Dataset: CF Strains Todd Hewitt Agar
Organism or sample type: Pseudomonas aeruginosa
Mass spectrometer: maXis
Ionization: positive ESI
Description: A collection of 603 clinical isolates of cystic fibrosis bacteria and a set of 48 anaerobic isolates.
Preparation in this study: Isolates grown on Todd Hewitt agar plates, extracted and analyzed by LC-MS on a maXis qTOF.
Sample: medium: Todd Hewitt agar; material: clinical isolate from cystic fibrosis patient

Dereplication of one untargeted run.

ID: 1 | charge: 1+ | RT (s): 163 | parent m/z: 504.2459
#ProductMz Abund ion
244.129 1000 C10H18N3O4+
147.078 284
233.129 239 C13H17N2O2+
227.103 222 C10H15N2O4+
245.133 135
187.106 112
261.128 100 C19H17O+
130.051 94
136.077 84
155.080 66 C7H11N2O2+
//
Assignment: Ion C24H34N5O7+, likely [M+H]+ of C24H33N5O7; structure open.
Structure candidates for C24H33N5O7 [M+H]+, most likely first: 0.21 NC(=O)CCC(NC(=O)C1CCCN1C(=O)C(Cc1ccc(O)cc1)NC(=O)C1CCCN1)C(=O)O (in silico); 0.79 something else

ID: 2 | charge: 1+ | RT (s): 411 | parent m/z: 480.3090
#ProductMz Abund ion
339.290 1000 C21H39O3+ (loss of C2H8NO4P)
308.294 378 C20H38NO+ (loss of C3H9O6P)
46.964 160
163.004 158
98.987 155
125.136 146
250.961 146
270.022 146
97.102 140 C7H13+
460.358 140
//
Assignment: Level 3: LPE 18:1 | C23H46NO7P | [M+H]+. Double-bond position and branching are not determined.

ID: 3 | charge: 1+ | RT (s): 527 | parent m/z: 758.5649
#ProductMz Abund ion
184.074 1000
758.563 186 C42H81NO8P+ precursor
185.079 132
268.264 132 C17H34NO+
469.031 130
612.338 126
179.985 122
481.216 118
732.546 117 C40H79NO8P+ (loss of C2H2)
217.134 113
//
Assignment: phosphatidylcholine; PC 34:2; C42H80NO8P; [M+H]+. Sum composition; the individual chains are not resolved.

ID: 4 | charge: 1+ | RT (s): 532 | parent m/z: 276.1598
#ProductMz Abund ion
175.062 1000
146.059 188 C9H8NO+ (loss of C7H14O2)
147.070 187
274.177 175
202.085 169 C12H12NO2+ (loss of C4H10O)
100.084 141
161.048 122
276.158 119 C16H22NO3+ precursor
129.071 117
144.071 112
//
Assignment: Ion C16H22NO3+, likely [M+H]+ of C16H21NO3; structure open.
Structure candidates for C16H21NO3 [M+H]+, most likely first: 0.11 3-hydroxy-2-(7-hydroxyheptyl)-1H-quinolin-4-one, OCCCCCCCc1nc2ccccc2c(O)c1O (in silico); 0.89 something else

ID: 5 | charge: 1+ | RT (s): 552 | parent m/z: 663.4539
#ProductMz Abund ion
495.266 1000 C30H40O4P+ (loss of C12H24)
551.329 812 C34H48O4P+ (loss of C8H16)
439.204 401 C26H32O4P+
607.386 379 C38H56O4P+ (loss of C4H8)
552.332 289
496.274 235
497.270 190
381.306 177
661.414 144
305.154 123
//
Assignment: Composition C42H64O4P+; not identified further.
Structure candidates for C42H63O4P [M+H]+, most likely first: 0.41 Tris(2,4-di-tert-butylphenyl)phosphate, CC(C)(C)c1ccc(OP(=O)(Oc2ccc(C(C)(C)C)cc2C(C)(C)C)Oc2ccc(C(C)(C)C)cc2C(C)(C)C)c(C(C)(C)C)c1; 0.05 tris(2,6-ditert-butylphenyl) phosphate, CC(C)(C)c1cccc(C(C)(C)C)c1OP(=O)(Oc1c(C(C)(C)C)cccc1C(C)(C)C)Oc1c(C(C)(C)C)cccc1C(C)(C)C; 0.04 tris(2,5-ditert-butylphenyl) phosphate, CC(C)(C)c1ccc(C(C)(C)C)c(OP(=O)(Oc2cc(C(C)(C)C)ccc2C(C)(C)C)Oc2cc(C(C)(C)C)ccc2C(C)(C)C)c1; 0.50 something else
